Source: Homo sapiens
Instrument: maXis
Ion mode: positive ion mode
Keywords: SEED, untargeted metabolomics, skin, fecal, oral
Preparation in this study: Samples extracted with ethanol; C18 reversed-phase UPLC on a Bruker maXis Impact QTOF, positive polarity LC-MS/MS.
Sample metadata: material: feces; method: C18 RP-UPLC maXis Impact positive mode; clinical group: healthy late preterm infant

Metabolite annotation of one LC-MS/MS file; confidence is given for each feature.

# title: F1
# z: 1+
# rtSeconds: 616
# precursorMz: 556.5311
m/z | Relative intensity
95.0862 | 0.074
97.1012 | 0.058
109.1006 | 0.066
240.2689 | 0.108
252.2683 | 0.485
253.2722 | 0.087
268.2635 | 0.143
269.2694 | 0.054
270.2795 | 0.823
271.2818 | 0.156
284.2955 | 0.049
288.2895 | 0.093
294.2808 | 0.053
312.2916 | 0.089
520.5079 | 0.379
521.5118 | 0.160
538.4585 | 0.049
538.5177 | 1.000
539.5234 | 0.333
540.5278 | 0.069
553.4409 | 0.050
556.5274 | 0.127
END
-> Ion C34H70NO4+, likely [M+H]+ of C34H69NO4; structure open. (p = 0.99).
Peaks: 556.5274 precursor; 538.5177 C34H68NO3+ (loss of H2O); 520.5079 C34H66NO2+ (loss of 2 H2O); 312.2916 C19H38NO2+; 294.2808 C19H36NO+; 288.2895 C17H38NO2+; 284.2955 C18H38NO+; 270.2795 C17H36NO+; 268.2635 C17H34NO+; 252.2683 C17H34N+; 240.2689 C16H34N+; 109.1006 C8H13+; 97.1012 C7H13+; 95.0862 C7H11+

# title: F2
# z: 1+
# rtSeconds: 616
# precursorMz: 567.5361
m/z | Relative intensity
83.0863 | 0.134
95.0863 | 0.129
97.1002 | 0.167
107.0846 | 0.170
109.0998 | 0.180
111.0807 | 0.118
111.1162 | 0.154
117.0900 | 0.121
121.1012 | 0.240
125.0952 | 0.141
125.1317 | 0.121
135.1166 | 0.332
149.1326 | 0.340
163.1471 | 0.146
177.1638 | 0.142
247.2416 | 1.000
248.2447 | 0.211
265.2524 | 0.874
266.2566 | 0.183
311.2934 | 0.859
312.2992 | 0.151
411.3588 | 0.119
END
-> Level 3: related to DG 34:1, with -CO (-27.9949 Da). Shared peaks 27, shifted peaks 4. Ion C36H71O4+, neutral C36H70O4. The formula is firmer than the structure.
Peaks: 311.2934 C20H39O2+; 265.2524 C18H33O+; 247.2416 C18H31+; 177.1638 C13H21+; 163.1471 C12H19+; 149.1326 C11H17+; 135.1166 C10H15+; 125.1317 C9H17+; 125.0952 C8H13O+; 121.1012 C9H13+; 111.1162 C8H15+; 111.0807 C7H11O+; 107.0846 C8H11+; 97.1002 C7H13+; 95.0863 C7H11+; 83.0863 C6H11+

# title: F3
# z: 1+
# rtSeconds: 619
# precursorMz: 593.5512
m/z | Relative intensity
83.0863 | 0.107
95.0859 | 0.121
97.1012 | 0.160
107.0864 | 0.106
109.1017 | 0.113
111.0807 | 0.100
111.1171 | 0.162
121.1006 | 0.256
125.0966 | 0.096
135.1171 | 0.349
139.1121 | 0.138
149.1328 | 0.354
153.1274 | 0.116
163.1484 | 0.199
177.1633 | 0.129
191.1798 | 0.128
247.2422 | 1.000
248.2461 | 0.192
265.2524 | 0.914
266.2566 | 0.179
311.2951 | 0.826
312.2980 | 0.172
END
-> Composition C38H73O4+; not identified further. (p = 0.99).
Peaks: 311.2951 C20H39O2+; 265.2524 C18H33O+; 247.2422 C18H31+; 191.1798 C14H23+; 177.1633 C13H21+; 163.1484 C12H19+; 153.1274 C10H17O+; 149.1328 C11H17+; 139.1121 C9H15O+; 135.1171 C10H15+; 125.0966 C8H13O+; 121.1006 C9H13+; 111.1171 C8H15+; 111.0807 C7H11O+; 109.1017 C8H13+; 107.0864 C8H11+; 97.1012 C7H13+; 95.0859 C7H11+; 83.0863 C6H11+

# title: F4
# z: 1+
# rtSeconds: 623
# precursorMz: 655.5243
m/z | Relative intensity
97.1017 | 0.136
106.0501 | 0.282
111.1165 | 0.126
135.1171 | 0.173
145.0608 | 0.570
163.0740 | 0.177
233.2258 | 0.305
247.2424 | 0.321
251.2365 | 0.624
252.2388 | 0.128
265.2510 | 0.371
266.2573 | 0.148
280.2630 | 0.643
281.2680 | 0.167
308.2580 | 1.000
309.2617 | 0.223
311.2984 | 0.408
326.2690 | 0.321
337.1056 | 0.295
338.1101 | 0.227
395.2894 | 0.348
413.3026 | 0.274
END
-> Ion C37H71N2O7+, likely [M+H]+ of C37H70N2O7; structure open. (p = 0.95).
Peaks: 413.3026 C22H41N2O5+; 395.2894 C22H39N2O4+; 326.2690 C19H36NO3+; 308.2580 C19H34NO2+; 280.2630 C18H34NO+; 265.2510 C18H33O+; 251.2365 C17H31O+; 247.2424 C18H31+; 233.2258 C17H29+; 145.0608 C5H9N2O3+; 135.1171 C10H15+; 111.1165 C8H15+; 106.0501 C3H8NO3+; 97.1017 C7H13+
Candidates for C37H70N2O7 [M+H]+, with the chance of each: CC(C)CCCCCCCCCCCC(=O)OC(CCCCCCCCCCCC(C)C)CC(=O)NCC(=O)NC(CO)C(=O)O (0.49); NAGlySer 15:0/17:0, CCCCCCCCCCCCCCC(=O)OC(CCCCCCCC)CCCCCCCC(=O)NCC(=O)NC(CO)C(=O)O (0.05); not listed (0.46)

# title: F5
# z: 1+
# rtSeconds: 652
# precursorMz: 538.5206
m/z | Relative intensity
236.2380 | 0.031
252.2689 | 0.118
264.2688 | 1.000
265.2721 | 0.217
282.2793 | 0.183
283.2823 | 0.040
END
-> Cer 18:1;O2/16:0, C34H67NO3, [M+H]+; ceramide by its class-specific fragments.
Peaks: 282.2793 C18H36NO+; 264.2688 C18H34N+; 252.2689 C17H34N+
